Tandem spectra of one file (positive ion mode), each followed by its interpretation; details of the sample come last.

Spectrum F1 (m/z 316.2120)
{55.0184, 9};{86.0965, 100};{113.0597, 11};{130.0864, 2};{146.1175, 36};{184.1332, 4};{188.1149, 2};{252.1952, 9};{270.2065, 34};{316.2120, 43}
Ion C16H30NO5+, likely [M+H]+ of C16H29NO5; structure open. Estimated probability 0.91. Eluted at 3.1 min.
Possible structures for C16H29NO5 [M+H]+ (probability): CC(C)CC(NC(=O)CCCCCCCCC(=O)O)C(=O)O (in silico) 9%; CCC(C)C(NC(=O)CCCCCCCCC(=O)O)C(=O)O (in silico) 5%; CCCCCCCC(=O)N(C(=O)CO)C(C(=O)O)C(C)CC (in silico) 3%; other 83%
Peak formulas, by exact mass: m/z 316.2120 C16H30NO5+ (precursor); m/z 270.2065 C15H28NO3+ (loss of CH2O2); m/z 252.1952 C15H26NO2+ (loss of CH2O2 + H2O); m/z 146.1175 C7H16NO2+; m/z 113.0597 C6H9O2+; m/z 86.0965 C5H12N+; m/z 55.0184 C3H3O+

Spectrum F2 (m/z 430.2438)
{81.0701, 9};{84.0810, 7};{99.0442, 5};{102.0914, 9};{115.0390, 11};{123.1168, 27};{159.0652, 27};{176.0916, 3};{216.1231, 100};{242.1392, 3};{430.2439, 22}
Ion formula C21H36NO8+; adduct and structure open. Class: Carboxylic acids and derivatives. Estimated probability 0.99. Eluted at 3.1 min.
Peak formulas, by exact mass: m/z 430.2439 C21H36NO8+ (precursor); m/z 216.1231 C10H18NO4+; m/z 159.0652 C7H11O4+; m/z 123.1168 C9H15+; m/z 115.0390 C5H7O3+; m/z 102.0914 C5H12NO+; m/z 99.0442 C5H7O2+; m/z 84.0810 C5H10N+; m/z 81.0701 C6H9+

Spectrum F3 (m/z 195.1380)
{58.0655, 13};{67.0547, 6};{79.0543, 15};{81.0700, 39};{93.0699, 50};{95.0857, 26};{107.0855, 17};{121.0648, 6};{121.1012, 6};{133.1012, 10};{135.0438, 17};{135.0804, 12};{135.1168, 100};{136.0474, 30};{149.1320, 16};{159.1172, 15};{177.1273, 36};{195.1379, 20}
Ion formula C12H19O2+; adduct and structure open. Estimated probability 1.00. Eluted at 3.2 min.
Peak formulas, by exact mass: m/z 195.1379 C12H19O2+ (precursor); m/z 177.1273 C12H17O+ (loss of H2O); m/z 159.1172 C12H15+ (loss of 2 H2O); m/z 149.1320 C11H17+ (loss of CH2O2); m/z 135.1168 C10H15+ (loss of C2H4O2); m/z 135.0804 C9H11O+ (loss of C3H8O); m/z 133.1012 C10H13+ (loss of C2H6O2); m/z 121.0648 C8H9O+ (loss of C4H10O); m/z 107.0855 C8H11+ (loss of C4H8O2); m/z 95.0857 C7H11+; m/z 93.0699 C7H9+; m/z 81.0700 C6H9+; m/z 79.0543 C6H7+; m/z 67.0547 C5H7+

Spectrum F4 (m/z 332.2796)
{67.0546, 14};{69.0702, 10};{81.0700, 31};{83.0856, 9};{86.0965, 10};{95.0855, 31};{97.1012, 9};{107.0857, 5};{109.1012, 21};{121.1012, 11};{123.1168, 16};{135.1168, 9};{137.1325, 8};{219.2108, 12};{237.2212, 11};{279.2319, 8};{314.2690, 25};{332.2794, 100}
Ion formula C18H38NO4+; adduct and structure open. Estimated probability 0.98. Eluted at 3.4 min.
Peak formulas, by exact mass: m/z 332.2794 C18H38NO4+ (precursor); m/z 314.2690 C18H36NO3+ (loss of H2O); m/z 279.2319 C18H31O2+ (loss of 2 H2O + NH3); m/z 237.2212 C16H29O+ (loss of C2H9NO3); m/z 219.2108 C16H27+; m/z 137.1325 C10H17+; m/z 135.1168 C10H15+; m/z 123.1168 C9H15+; m/z 109.1012 C8H13+; m/z 107.0857 C8H11+; m/z 97.1012 C7H13+; m/z 95.0855 C7H11+; m/z 83.0856 C6H11+; m/z 81.0700 C6H9+; m/z 69.0702 C5H9+; m/z 67.0546 C5H7+

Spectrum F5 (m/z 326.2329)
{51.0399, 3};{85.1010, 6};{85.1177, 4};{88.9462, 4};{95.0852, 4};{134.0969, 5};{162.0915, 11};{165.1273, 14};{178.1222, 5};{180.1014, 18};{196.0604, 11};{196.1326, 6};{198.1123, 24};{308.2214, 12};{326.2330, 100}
Ion formula C18H32NO4+; adduct and structure open. Estimated probability 0.97. Eluted at 3.5 min.
Peak formulas, by exact mass: m/z 326.2330 C18H32NO4+ (precursor); m/z 308.2214 C18H30NO3+ (loss of H2O); m/z 198.1123 C10H16NO3+; m/z 196.1326 C11H18NO2+; m/z 180.1014 C10H14NO2+; m/z 178.1222 C11H16NO+; m/z 165.1273 C11H17O+; m/z 162.0915 C10H12NO+; m/z 134.0969 C9H12N+; m/z 95.0852 C7H11+; m/z 85.1010 C6H13+

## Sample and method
Source given for the study: environmental samples
MS platform: Q Exactive
Sample: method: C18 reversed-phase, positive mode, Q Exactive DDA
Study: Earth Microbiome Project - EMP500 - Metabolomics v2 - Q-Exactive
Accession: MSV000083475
